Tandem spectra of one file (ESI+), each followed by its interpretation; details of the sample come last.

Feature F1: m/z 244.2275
strong (>30%): 191.179 [C14H23+] 227.201 [C14H27O2+] 151.148 [C11H19+] 95.086 [C7H11+] 109.101 [C8H13+] 149.133 [C11H17+] 121.101
medium (5-30%): 69.070 [C5H9+] 123.117 [C9H15+] 135.117 83.086 [C6H11+] 107.086 [C8H11+] 85.065 [C5H9O+] 99.081 [C6H11O+] 81.070 [C6H9+] 209.190 [C14H25O+] 127.112 [C8H15O+] 97.102 [C7H13+]
Result: The ion is C14H30NO2+. Confidence 1.00. Retention time: 8.3 min.

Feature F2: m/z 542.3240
strong (>30%): 184.073 [C5H15NO4P+] 104.107 [C5H14NO+]
medium (5-30%): 86.097 [C5H12N+] 542.324 [C28H49NO7P+ precursor] 125.000 [C2H6O4P+]
weak (<5%): 60.081 524.313
Result: Fragments are those of a lysophosphatidylcholine. Mass fits LPC 20:5, C28H48NO7P, as [M+H]+. The chain is known only by its carbons and double bonds. Retention time: 8.3 min.

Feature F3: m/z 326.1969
strong (>30%): 111.081 [C7H11O+] 57.070 [C4H9+] 207.102 [C12H15O3+]
medium (5-30%): 326.197 [C17H28NO5+ precursor] 179.107 [C11H15O2+] 309.170 [C17H25O5+] 225.112 [C12H17O4+] 97.065 [C6H9O+] 95.086 [C7H11+] 101.024 [C4H5O3+] 125.096 [C8H13O+] 151.112 [C10H15O+] 119.086 [C9H11+] 123.080 165.091 [C10H13O2+]
weak (<5%): 69.070 [C5H9+] 121.101 107.086 [C8H11+]
Result: Tentative composition C17H28NO5+. Confidence 0.88. Retention time: 8.3 min.

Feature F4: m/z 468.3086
strong (>30%): 184.073 [C5H15NO4P+] 104.107 [C5H14NO+] 468.308 [C22H47NO7P+ precursor]
medium (5-30%): 86.097 [C5H12N+] 450.298 [C22H45NO6P+] 125.000 [C2H6O4P+]
weak (<5%): 60.081 [C3H10N+] 285.242
Result: Level 3: LPC 14:0 | C22H46NO7P | [M+H]+. Branching and the place of the chain on the backbone are not determined. Retention time: 8.3 min.

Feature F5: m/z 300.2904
strong (>30%): 300.290 [C18H38NO2+ precursor]
medium (5-30%): 104.071 [C4H10NO2+] 58.065 [C3H8N+] 282.243 57.070 [C4H9+]
weak (<5%): 71.086 [C5H11+] 130.159 [C8H20N+] 85.101 [C6H13+] 254.247 [C16H32NO+] 265.216 95.086 [C7H11+] 109.101 [C8H13+] 264.204 107.086 [C8H11+] 125.096 283.190 81.070 149.132
Result: The ion is C18H38NO2+. Confidence 1.00. Retention time: 8.3 min.
Chance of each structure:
- 6% laurcetium, CCCCCCCCCCCC[N+](C)(C)CC(=O)OCC as [M]+
- 4% carboxymethyl-dimethyl-tetradecylazanium, CCCCCCCCCCCCCC[N+](C)(C)CC(=O)O as [M+H]+
- 90% none of these

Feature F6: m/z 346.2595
strong (>30%): 279.195 [C17H27O3+] 265.216 [C17H29O2+] 311.222 [C18H31O4+] 95.086 [C7H11+] 109.101 [C8H13+] 233.190 [C16H25O+] 81.070 [C6H9+] 215.180 [C16H23+] 153.091 [C9H13O2+] 261.185 [C17H25O2+] 251.201 [C16H27O2+]
medium (5-30%): 123.117 [C9H15+] 121.101 135.117 [C10H15+] 69.070 [C5H9+] 67.054 [C5H7+] 125.096 [C8H13O+] 133.101 [C10H13+]
Result: The ion is C18H36NO5+. Confidence 1.00. Retention time: 8.4 min.

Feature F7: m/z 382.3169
strong (>30%): 59.049 [C3H7O+]
medium (5-30%): 173.154 [C10H21O2+] 115.112 [C7H15O+] 57.070 [C4H9+] 117.091 [C6H13O2+] 365.290 [C19H41O6+]
weak (<5%): 57.034 101.096
Result: C19H44NO6+; most likely C19H40O6 as [M+NH4]+. No structure assigned. Confidence 0.98. Retention time: 8.4 min.
Chance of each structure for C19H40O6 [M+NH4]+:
- 21% 5,8,11,14-tetramethyl-4,7,10,13,16-pentaoxaicosan-2-ol, CCCCOCC(C)OCC(C)OCC(C)OCC(C)OCC(C)O
- 10% CCCCOC(C)COC(C)COC(C)COC(C)COC(C)CO
- 6% CC(C)COC(C)COC(C)COC(C)COC(C)COC(C)CO
- 63% none of these

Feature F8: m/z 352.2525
strong (>30%): 334.242 [C17H36NO3S+] 124.006 [C2H6NO3S+] 352.253 [C17H38NO4S+ precursor]
medium (5-30%): 95.086 [C7H11+] 109.101 [C8H13+] 81.070 [C6H9+] 317.212 252.269 [C17H34N+] 69.070 [C5H9+] 185.153 [C11H21O2+] 83.086 [C6H11+] 57.070 [C4H9+] 123.117 [C9H15+] 335.223 67.054 [C5H7+] 311.186 113.060 [C6H9O2+] 55.055 [C4H7+]
Result: C17H38NO4S+; most likely C17H37NO4S as [M+H]+. No structure assigned. Confidence 0.93. Retention time: 8.4 min.
Chance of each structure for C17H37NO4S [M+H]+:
- 30% Capnine, CC(C)CCCCCCCCCCCC(O)C(N)CS(=O)(=O)O
- 8% CCCCCCCCCCCCCCC(O)C(N)CS(=O)(=O)O (in silico)
- 62% none of these

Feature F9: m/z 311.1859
strong (>30%): 71.086 [C5H11+] 99.081 [C6H11O+] 109.101 [C8H13+] 155.107 [C9H15O2+] 101.024 [C4H5O3+] 57.070 [C4H9+] 95.086 [C7H11+] 266.184
medium (5-30%): 137.096 [C9H13O+] 167.107 [C10H15O2+] 123.081 81.070 [C6H9+] 293.212 121.101 69.070 [C5H9+] 107.086 [C8H11+] 211.169 [C13H23O2+] 123.117 [C9H15+]
Result: Tentative composition C17H27O5+. Confidence 0.78. Retention time: 8.4 min.

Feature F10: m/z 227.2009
strong (>30%): 151.148 [C11H19+] 95.086 [C7H11+] 191.179 [C14H23+] 109.101 [C8H13+] 69.070 [C5H9+] 121.101 149.132 [C11H17+] 123.117 [C9H15+] 135.117 107.086 [C8H11+] 83.086 [C6H11+]
medium (5-30%): 227.202 [C14H27O2+ precursor] 81.070 [C6H9+] 85.065 [C5H9O+] 186.185 99.081 [C6H11O+] 123.081 97.101 [C7H13+]
Result: The ion is C14H27O2+. Confidence 1.00. Retention time: 8.4 min.

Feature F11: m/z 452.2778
strong (>30%): 311.258 [C19H35O3+]
medium (5-30%): 62.060 [C2H8NO+] 97.065 [C6H9O+] 99.044 [C5H7O2+] 95.086 [C7H11+] 69.070 [C5H9+] 280.263 [C18H34NO+] 81.070 [C6H9+] 121.101 57.034 [C3H5O+] 113.060 [C6H9O2+] 83.086 [C6H11+] 55.054 [C4H7+] 107.086 [C8H11+] 123.081 109.101 [C8H13+] 93.070 [C7H9+]
weak (<5%): 67.054 [C5H7+]
Result: [M+H]+ of LPE 16:1, C21H42NO7P (rule-based lipid annotation). Double-bond position and branching are not determined. Retention time: 8.4 min.

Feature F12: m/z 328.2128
strong (>30%): 311.186 [C17H27O5+] 71.086 [C5H11+] 99.081 [C6H11O+]
medium (5-30%): 155.107 [C9H15O2+] 109.101 [C8H13+] 101.024 [C4H5O3+] 211.169 [C13H23O2+] 263.876 167.106 [C10H15O2+] 185.117 [C10H17O3+] 293.212 265.180 [C16H25O3+] 137.096 [C9H13O+] 57.070 [C4H9+] 95.086 [C7H11+] 281.887 272.154 311.220
Result: The ion is C17H30NO5+. Confidence 0.99. Retention time: 8.4 min.

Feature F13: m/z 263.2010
strong (>30%): 263.201 [C17H27O2+ precursor] 235.206 [C16H27O+]
medium (5-30%): 109.101 [C8H13+] 95.086 [C7H11+] 81.070 [C6H9+] 107.086 [C8H11+] 121.101 123.081 245.190 [C17H25O+] 165.127 [C11H17O+] 217.195 [C16H25+] 93.070 [C7H9+] 135.117 [C10H15+] 227.180 [C17H23+] 179.143 [C12H19O+] 133.101 [C10H13+] 123.117 [C9H15+] 119.086 [C9H11+]
Result: The ion is C17H27O2+. Confidence 1.00. Retention time: 8.5 min.

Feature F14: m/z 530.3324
strong (>30%): 259.206 [C18H27O+] 161.132 [C12H17+] 241.195 [C18H25+] 175.148 [C13H19+] 119.086 [C9H11+] 147.117 [C11H15+] 133.101 [C10H13+] 121.101 95.086 [C7H11+] 81.070 [C6H9+] 93.070 [C7H9+] 159.117 [C12H15+] 105.070 [C8H9+] 351.253 [C21H35O4+] 109.101 [C8H13+] 67.054 [C5H7+] 171.117 [C13H15+] 135.117 [C10H15+]
Result: C27H48NO9+; most likely C27H44O9 as [M+NH4]+. No structure assigned. Confidence 0.96. Retention time: 8.5 min.

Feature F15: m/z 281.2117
strong (>30%): 263.201 [C17H27O2+]
medium (5-30%): 281.211 [C17H29O3+ precursor] 95.086 [C7H11+] 235.206 [C16H27O+] 109.101 [C8H13+] 81.070 [C6H9+] 249.149 121.101 69.070 [C5H9+] 123.080 123.117 [C9H15+] 107.086 [C8H11+] 147.117 [C11H15+] 133.101 [C10H13+] 137.096 [C9H13O+] 83.086 [C6H11+] 135.117 [C10H15+] 93.070 [C7H9+]
Result: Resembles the [M+H-2H2O]+ spectrum of FA 18:2;O3 (m/z 293.2111); the precursor differs by -C. 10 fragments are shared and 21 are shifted. Ion formula C17H29O3+. Treat the relationship as a lead only. Retention time: 8.5 min.

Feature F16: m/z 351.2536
strong (>30%): 123.081 95.086 [C7H11+] 333.243 [C21H33O3+] 109.101 [C8H13+] 351.254 [C21H35O4+ precursor] 107.086 [C8H11+] 121.101 259.206 [C18H27O+] 161.133 [C12H17+] 119.086 [C9H11+] 81.070 [C6H9+] 133.101 [C10H13+] 147.117 [C11H15+] 137.096 [C9H13O+] 135.117 [C10H15+] 93.070 [C7H9+] 69.070 [C5H9+] 123.117 [C9H15+]
Result: The ion is C21H35O4+. Confidence 1.00. May be an in-source fragment of F14. Retention time: 8.5 min.

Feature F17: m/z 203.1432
strong (>30%): 203.143 [C14H19O+ precursor]
medium (5-30%): 81.070 [C6H9+] 83.049 [C5H7O+] 161.096 [C11H13O+] 121.101 147.080 [C10H11O+] 185.132 [C14H17+]
weak (<5%): 119.086 [C9H11+] 133.101 [C10H13+] 175.112 [C12H15O+] 157.101 [C12H13+] 161.132 [C12H17+] 79.054 [C6H7+] 170.109 [C13H14+•] 147.117 [C11H15+] 145.101 [C11H13+] 175.148 [C13H19+] 143.085 [C11H11+]
Result: The ion is C14H19O+. Confidence 1.00. Retention time: 8.5 min.

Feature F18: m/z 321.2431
strong (>30%): 321.243 [C20H33O3+ precursor] 135.080 [C9H11O+] 123.081 95.086 [C7H11+] 303.232 [C20H31O2+] 303.196 109.101 [C8H13+] 121.101 81.070 [C6H9+] 107.086 [C8H11+] 97.065 [C6H9O+] 69.070 [C5H9+] 123.117 [C9H15+] 133.101 [C10H13+] 109.065 [C7H9O+] 175.112 [C12H15O+] 119.086 [C9H11+] 93.070 [C7H9+]
Result: The ion is C20H33O3+. Confidence 1.00. Retention time: 8.5 min.

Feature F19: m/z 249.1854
strong (>30%): 249.185 [C16H25O2+ precursor]
medium (5-30%): 213.164 [C16H21+] 231.174 [C16H23O+] 203.179 [C15H23+] 163.148 [C12H19+] 189.164 [C14H21+] 133.101 [C10H13+] 173.132 [C13H17+] 147.117 [C11H15+] 107.086 [C8H11+] 221.190 [C15H25O+] 207.174 [C14H23O+] 95.086 [C7H11+] 69.070 [C5H9+] 165.127 [C11H17O+] 177.164 [C13H21+] 59.049 [C3H7O+] 121.101
Result: The ion is C16H25O2+. Confidence 1.00. Retention time: 8.5 min.

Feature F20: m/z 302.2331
strong (>30%): 253.180 [C15H25O3+]
medium (5-30%): 235.169 [C15H23O2+] 267.196 [C16H27O3+] 225.185 [C14H25O2+] 113.060 [C6H9O2+] 85.065 [C5H9O+] 249.185 [C16H25O2+] 95.086 [C7H11+] 137.096 [C9H13O+] 123.081 99.044 [C5H7O2+] 285.206 [C16H29O4+] 97.065 [C6H9O+] 109.101 [C8H13+] 81.070 [C6H9+] 207.174 [C14H23O+] 107.086 [C8H11+] 57.070 [C4H9+]
Result: The ion is C16H32NO4+. Confidence 1.00. Retention time: 8.6 min.

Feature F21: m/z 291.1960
strong (>30%): 291.196 [C18H27O3+ precursor] 273.185 [C18H25O2+]
medium (5-30%): 191.143 [C13H19O+] 95.086 [C7H11+] 123.080 109.101 [C8H13+] 121.101 107.086 [C8H11+] 263.201 [C17H27O2+] 81.070 [C6H9+] 245.191 [C17H25O+] 93.070 [C7H9+] 69.070 [C5H9+] 165.091 [C10H13O2+] 137.096 [C9H13O+] 119.086 [C9H11+] 135.080 [C9H11O+] 109.065 [C7H9O+]
Result: The ion is C18H27O3+. Confidence 0.99. Retention time: 8.6 min.

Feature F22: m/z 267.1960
strong (>30%): 267.196 [C16H27O3+ precursor] 95.086 [C7H11+] 235.169 [C15H23O2+] 109.101 [C8H13+]
medium (5-30%): 121.101 249.185 [C16H25O2+] 81.070 [C6H9+] 123.081 107.086 [C8H11+] 133.101 [C10H13+] 137.096 [C9H13O+] 83.086 [C6H11+] 119.086 [C9H11+] 123.117 [C9H15+] 69.070 [C5H9+] 93.070 [C7H9+] 147.117 [C11H15+] 239.201 [C15H27O2+]
Result: The ion is C16H27O3+. Confidence 1.00. May be an in-source fragment of F20. Retention time: 8.6 min.

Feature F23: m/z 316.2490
strong (>30%): 267.195 [C16H27O3+] 215.110 169.104 232.137
medium (5-30%): 57.070 [C4H9+] 203.179 [C15H23+] 263.201 [C17H27O2+] 95.086 [C7H11+] 281.211 [C17H29O3+] 186.131 109.101 [C8H13+] 299.221 [C17H31O4+] 106.086 81.070 [C6H9+] 123.117 [C9H15+] 221.190 [C15H25O+] 111.044 [C6H7O2+] 121.101
Result: C17H34NO4+; most likely C17H30O4 as [M+NH4]+. No structure assigned. Confidence 0.93. Retention time: 8.6 min.

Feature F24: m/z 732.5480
strong (>30%): 59.049 [C3H7O+] 117.091 [C6H13O2+]
medium (5-30%): 175.133 [C9H19O3+] 57.034 [C3H5O+] 233.175 [C12H25O4+] 115.076 [C6H11O2+]
weak (<5%): 99.081 291.217
Result: C36H74O13, seen as [M+NH4]+; assigned to PPG (12), CC(O)COC(C)COC(C)COC(C)COC(C)COC(C)COC(C)COC(C)COC(C)COC(C)COC(C)COC(C)CO. Class: Organooxygen compounds. Confidence 0.95. Retention time: 8.6 min.
Chance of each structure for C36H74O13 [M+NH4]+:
- 95% PPG (12), CC(O)COC(C)COC(C)COC(C)COC(C)COC(C)COC(C)COC(C)COC(C)COC(C)COC(C)COC(C)CO
- 5% none of these

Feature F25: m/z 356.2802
strong (>30%): 158.118 [C8H16NO2+] 176.128 [C8H18NO3+] 356.280 [C20H38NO4+ precursor] 140.107 [C8H14NO+]
medium (5-30%): 338.269 [C20H36NO3+] 95.086 [C7H11+] 321.242 99.081 81.070 [C6H9+] 123.081 141.091 [C8H13O2+]
weak (<5%): 109.101 [C8H13+] 98.097 121.101 339.253 107.086 [C8H11+] 98.060 [C5H8NO+] 83.086 [C6H11+]
Result: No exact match. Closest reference: 3-hydroxylauroyl homoserine, CCCCCCCCCC(O)CC(=O)NC(CCO)C(=O)O ([M+H-H2O]+ 300.2169), shifted by +56.0626 (+C4H8). 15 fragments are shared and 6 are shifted. That gives C20H38NO4+. The link is tentative. Retention time: 8.6 min.

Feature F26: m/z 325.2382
strong (>30%): 289.216 [C19H29O2+] 307.228 [C19H31O3+] 261.221 [C18H29O+] 279.232 [C18H31O2+] 109.101 [C8H13+] 121.101 95.086 [C7H11+] 137.096 [C9H13O+] 151.148 [C11H19+]
medium (5-30%): 123.080 69.070 [C5H9+] 151.112 [C10H15O+] 81.070 [C6H9+] 107.086 [C8H11+] 177.127 [C12H17O+] 97.101 [C7H13+] 325.242 123.117 [C9H15+]
Result: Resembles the [M+H-H2O]+ spectrum of 8-hydroxy-8-(3-octyloxiran-2-yl)octanoic acid (CCCCCCCCC1OC1C(O)CCCCCCC(=O)O, m/z 297.2424); the precursor differs by +CO. 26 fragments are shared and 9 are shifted. Ion formula C19H33O4+. Treat the relationship as a lead only. Retention time: 8.6 min.

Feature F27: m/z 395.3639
strong (>30%): 395.363 [C24H47N2O2+ precursor] 197.201 [C12H25N2+] 377.352 [C24H45N2O+]
medium (5-30%): 109.101 [C8H13+] 123.080 95.086 [C7H11+] 107.086 [C8H11+] 81.070 [C6H9+] 121.101 97.065 [C6H9O+] 69.070 [C5H9+] 93.070 [C7H9+] 109.065 [C7H9O+] 133.101 [C10H13+] 83.086 [C6H11+] 119.086 [C9H11+]
weak (<5%): 111.081 [C7H11O+] 137.096 [C9H13O+]
Result: Tentative composition C24H47N2O2+. Confidence 0.87. Retention time: 8.7 min.

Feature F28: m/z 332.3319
strong (>30%): 332.331 [C23H42N+ precursor] 91.054 [C7H7+]
medium (5-30%): 240.268 [C16H34N+] 58.065 [C3H8N+] 237.185
weak (<5%): 205.159 187.148 283.191 81.070 95.086 109.101 139.075 121.101 123.117 251.164
Result: [M]+ of C23H42N: Benzyl-dimethyl-tetradecylammonium, CCCCCCCCCCCCCC[N+](C)(C)Cc1ccccc1, or an isomer much like it. Class: Benzene and substituted derivatives. Confidence 0.93. Retention time: 8.7 min.
Chance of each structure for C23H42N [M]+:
- 93% Benzyl-dimethyl-tetradecylammonium, CCCCCCCCCCCCCC[N+](C)(C)Cc1ccccc1
- 7% none of these

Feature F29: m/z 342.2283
strong (>30%): 279.196 [C17H27O3+] 275.164 [C17H23O3+] 325.201 [C18H29O5+] 293.175 [C17H25O4+] 57.070 [C4H9+] 229.159 [C16H21O+] 149.096 [C10H13O+] 247.169 [C16H23O2+]
medium (5-30%): 311.186 [C17H27O5+] 257.154 [C17H21O2+] 191.106 201.163 [C15H21+] 219.102 107.086 [C8H11+] 165.091 [C10H13O2+] 215.143 [C15H19O+] 307.227 289.216
Result: C18H32NO5+; most likely C18H28O5 as [M+NH4]+. No structure assigned. Confidence 0.98. Retention time: 8.7 min.

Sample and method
Source given for the study: environmental samples
MS platform: Q Exactive
Study design: An inter-laboratory comparison of LC-MS/MS analysis of a surface dissolved organic matter (DOM) sample from a pier seawater collection, extracted by solid phase extraction. The runs compare different sample amounts or elution preparations of the same DOM extract.
Preparation in this study: Seawater (200 L) filtered, acidified, solid phase extracted (PPL), eluted; analysed by LC-MS/MS in positive mode, data-dependent acquisition, Q Exactive.
Method: positive mode, MS2 DDA, Q Exactive
Extract: solid phase extraction (PPL)
Material: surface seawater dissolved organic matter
Setting: pier surface seawater
Title: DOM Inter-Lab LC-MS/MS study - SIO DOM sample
Tags: DOM, LC-MS/MS, Inter-Lab comparison
